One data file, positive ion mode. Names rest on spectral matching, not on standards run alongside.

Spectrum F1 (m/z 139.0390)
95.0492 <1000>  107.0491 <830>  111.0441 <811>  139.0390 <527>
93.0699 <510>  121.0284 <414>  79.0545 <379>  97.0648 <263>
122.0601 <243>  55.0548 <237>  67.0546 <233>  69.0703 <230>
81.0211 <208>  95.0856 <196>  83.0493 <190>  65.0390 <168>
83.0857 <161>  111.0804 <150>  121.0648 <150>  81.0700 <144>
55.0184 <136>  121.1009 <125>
Composition C7H7O3+; not identified further. Observed at 0.3 min.

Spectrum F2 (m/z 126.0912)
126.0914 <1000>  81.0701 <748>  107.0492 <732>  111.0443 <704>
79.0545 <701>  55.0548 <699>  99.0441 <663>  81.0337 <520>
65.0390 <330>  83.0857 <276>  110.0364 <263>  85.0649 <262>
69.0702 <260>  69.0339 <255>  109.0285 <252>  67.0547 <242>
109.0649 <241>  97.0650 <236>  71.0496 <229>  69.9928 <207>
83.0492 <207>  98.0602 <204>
Composition C7H12NO+; not identified further. May be an in-source fragment. Observed at 0.4 min.

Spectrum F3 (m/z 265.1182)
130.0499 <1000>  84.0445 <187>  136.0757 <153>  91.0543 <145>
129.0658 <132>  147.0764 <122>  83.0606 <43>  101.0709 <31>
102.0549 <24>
Losses: C5H7NO3 (pyroglutamic acid) to 136.0757. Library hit: Phenylacetylglutamine; C13H16N2O4; [M+H]+; NC(=O)CCC(NC(=O)Cc1ccccc1)C(=O)O. Observed at 0.4 min.

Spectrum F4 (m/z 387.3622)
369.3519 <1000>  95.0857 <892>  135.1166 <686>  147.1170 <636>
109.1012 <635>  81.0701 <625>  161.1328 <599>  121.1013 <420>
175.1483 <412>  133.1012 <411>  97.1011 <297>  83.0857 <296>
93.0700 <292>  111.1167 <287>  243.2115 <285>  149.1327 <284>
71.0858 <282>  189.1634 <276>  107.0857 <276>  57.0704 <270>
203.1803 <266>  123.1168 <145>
Likely formula C27H46O ([M+H]+, ion C27H47O+). Likely class: Steroids and steroid derivatives. Observed at 0.5 min.
Chance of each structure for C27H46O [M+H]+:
Cholestan-3-One, CC(C)CCCC(C)C1CCC2C3CCC4CC(=O)CCC4(C)C3CCC12C, p=0.17
CC(C)CCCC(C)C1CCC2C3CCC4CC(O)CCC45CC35CCC12C, p=0.05
something else, p=0.78

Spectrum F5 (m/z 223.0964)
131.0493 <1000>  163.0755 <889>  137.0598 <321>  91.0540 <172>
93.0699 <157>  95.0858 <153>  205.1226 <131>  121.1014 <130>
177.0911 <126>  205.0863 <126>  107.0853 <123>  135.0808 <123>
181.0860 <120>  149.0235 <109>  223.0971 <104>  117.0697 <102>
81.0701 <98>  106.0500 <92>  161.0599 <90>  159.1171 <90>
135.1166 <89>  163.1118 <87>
Composition C12H15O4+; not identified further. Observed at 0.5 min.

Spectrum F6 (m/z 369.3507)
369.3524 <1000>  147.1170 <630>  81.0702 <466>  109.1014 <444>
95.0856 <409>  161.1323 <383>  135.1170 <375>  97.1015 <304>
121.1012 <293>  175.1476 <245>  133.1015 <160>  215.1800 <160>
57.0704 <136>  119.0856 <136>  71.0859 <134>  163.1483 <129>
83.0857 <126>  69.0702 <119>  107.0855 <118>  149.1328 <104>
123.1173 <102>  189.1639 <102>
Peaks explained: 161.1323 C12H17+, 147.1170 C11H15+, 135.1170 C10H15+, 109.1014 C8H13+, 95.0856 C7H11+, 81.0702 C6H9+. Composition C27H45+; not identified further. Observed at 0.5 min.

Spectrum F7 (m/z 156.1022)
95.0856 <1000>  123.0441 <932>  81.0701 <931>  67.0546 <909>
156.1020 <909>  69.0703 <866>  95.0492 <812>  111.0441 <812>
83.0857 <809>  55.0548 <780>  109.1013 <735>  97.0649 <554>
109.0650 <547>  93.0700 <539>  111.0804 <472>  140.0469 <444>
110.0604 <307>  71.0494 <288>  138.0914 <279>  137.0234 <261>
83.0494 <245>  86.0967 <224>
Assigned ions: 95.0856 C7H11+, 81.0701 C6H9+, 69.0703 C5H9+, 67.0546 C5H7+. Composition C8H14NO2+; not identified further. Observed at 0.5 min.

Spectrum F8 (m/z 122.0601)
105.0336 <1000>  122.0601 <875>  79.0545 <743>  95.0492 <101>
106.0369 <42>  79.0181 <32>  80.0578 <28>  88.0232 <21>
Peaks explained: 105.0336 C7H5O+, 95.0492 C6H7O+, 79.0545 C6H7+. Composition C7H8NO+; not identified further. Likely class: Benzene and substituted derivatives. Observed at 0.5 min.

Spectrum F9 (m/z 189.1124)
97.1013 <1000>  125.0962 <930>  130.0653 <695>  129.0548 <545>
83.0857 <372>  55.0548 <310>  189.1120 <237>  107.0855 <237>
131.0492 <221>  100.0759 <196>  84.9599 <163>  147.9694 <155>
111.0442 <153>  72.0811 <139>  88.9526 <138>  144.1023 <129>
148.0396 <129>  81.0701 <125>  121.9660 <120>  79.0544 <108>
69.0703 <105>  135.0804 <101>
Main product ions: 129.0548 C6H9O3+, 125.0962 C8H13O+, 107.0855 C8H11+, 97.1013 C7H13+, 83.0857 C6H11+, 55.0548 C4H7+. Likely formula C9H16O4 ([M+H]+, ion C9H17O4+). Observed at 0.6 min.
Chance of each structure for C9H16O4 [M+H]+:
Azelaic acid, O=C(O)CCCCCCCC(=O)O, p=0.30
something else, p=0.70

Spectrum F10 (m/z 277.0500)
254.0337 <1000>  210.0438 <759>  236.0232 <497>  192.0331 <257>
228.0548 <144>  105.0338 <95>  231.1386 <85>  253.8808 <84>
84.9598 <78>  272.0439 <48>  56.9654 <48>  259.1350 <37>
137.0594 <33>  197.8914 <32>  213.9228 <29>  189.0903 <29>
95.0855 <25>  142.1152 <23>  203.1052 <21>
No confident match or formula. Observed at 0.7 min.

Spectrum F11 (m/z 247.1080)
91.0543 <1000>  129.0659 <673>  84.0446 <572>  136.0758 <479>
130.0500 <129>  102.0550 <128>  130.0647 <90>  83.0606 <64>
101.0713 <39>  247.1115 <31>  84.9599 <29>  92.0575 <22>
[M+H]+, C13H14N2O3, O=C1CCC(NC(=O)Cc2ccccc2)C(=O)N1, Antineoplaston A10 [level 2]. Observed at 0.8 min.

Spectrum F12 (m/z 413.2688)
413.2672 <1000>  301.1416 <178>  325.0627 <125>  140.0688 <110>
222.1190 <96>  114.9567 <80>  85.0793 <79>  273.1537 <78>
Unassigned. Observed at 0.9 min.

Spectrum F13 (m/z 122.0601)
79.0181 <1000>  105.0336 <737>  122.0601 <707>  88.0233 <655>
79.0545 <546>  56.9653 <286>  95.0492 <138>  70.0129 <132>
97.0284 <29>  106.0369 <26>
Composition C7H8NO+; not identified further. Observed at 0.9 min.

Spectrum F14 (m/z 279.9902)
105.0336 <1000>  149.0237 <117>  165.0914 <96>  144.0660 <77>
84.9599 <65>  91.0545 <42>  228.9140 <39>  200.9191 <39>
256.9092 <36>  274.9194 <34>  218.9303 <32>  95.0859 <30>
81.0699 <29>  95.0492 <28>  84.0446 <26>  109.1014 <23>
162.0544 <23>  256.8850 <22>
No confident match or formula. Observed at 0.9 min.

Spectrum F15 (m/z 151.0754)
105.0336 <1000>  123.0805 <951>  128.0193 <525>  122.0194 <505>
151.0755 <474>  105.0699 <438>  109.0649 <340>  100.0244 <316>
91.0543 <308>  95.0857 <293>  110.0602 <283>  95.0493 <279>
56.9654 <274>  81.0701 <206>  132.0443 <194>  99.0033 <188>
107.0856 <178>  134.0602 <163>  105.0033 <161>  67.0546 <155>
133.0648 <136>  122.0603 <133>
Assigned ions: 123.0805 C8H11O+, 109.0649 C7H9O+, 105.0699 C8H9+, 105.0336 C7H5O+, 95.0857 C7H11+, 91.0543 C7H7+. Composition C9H11O2+; not identified further. May be an in-source fragment. Observed at 1.0 min.

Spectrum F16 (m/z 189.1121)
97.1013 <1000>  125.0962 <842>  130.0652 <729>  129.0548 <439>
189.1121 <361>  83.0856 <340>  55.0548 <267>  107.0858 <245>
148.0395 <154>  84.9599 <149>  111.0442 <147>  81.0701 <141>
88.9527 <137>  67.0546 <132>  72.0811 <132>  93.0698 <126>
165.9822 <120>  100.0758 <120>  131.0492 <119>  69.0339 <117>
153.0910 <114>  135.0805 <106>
Likely formula C9H16O4 ([M+H]+, ion C9H17O4+). Observed at 1.0 min.
Chance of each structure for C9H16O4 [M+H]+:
Azelaic acid, O=C(O)CCCCCCCC(=O)O, p=0.30
something else, p=0.70

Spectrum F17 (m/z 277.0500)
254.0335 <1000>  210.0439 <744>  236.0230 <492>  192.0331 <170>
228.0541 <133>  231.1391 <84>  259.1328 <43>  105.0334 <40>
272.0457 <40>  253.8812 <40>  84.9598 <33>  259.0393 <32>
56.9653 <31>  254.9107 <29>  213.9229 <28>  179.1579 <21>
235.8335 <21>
Unassigned. Observed at 1.1 min.

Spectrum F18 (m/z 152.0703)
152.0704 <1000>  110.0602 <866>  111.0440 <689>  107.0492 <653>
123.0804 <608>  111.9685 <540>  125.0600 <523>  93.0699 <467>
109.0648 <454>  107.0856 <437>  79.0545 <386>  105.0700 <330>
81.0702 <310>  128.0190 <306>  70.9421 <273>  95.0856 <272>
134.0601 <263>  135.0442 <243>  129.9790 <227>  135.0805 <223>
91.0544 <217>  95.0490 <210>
Composition C8H10NO2+; not identified further. Observed at 1.1 min.

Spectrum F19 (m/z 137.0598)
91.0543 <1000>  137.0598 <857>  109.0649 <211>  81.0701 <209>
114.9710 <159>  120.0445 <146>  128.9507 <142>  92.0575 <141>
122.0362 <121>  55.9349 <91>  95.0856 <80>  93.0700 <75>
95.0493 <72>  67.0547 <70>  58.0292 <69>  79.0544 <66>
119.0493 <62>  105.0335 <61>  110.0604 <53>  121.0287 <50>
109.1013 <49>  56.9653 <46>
Composition C8H9O2+; not identified further. Observed at 1.3 min.

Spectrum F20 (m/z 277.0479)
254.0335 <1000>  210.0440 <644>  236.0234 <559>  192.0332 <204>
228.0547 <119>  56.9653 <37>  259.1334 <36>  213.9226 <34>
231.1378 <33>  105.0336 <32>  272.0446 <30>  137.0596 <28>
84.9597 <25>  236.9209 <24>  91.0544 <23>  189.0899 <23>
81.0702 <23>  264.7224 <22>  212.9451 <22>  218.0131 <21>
Unknown. Observed at 1.3 min.

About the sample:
MS platform: Q Exactive
Method: C18 positive ESI, Q Exactive
Run type: blank
Data set: Amerindians UrbanizationGradient
Repository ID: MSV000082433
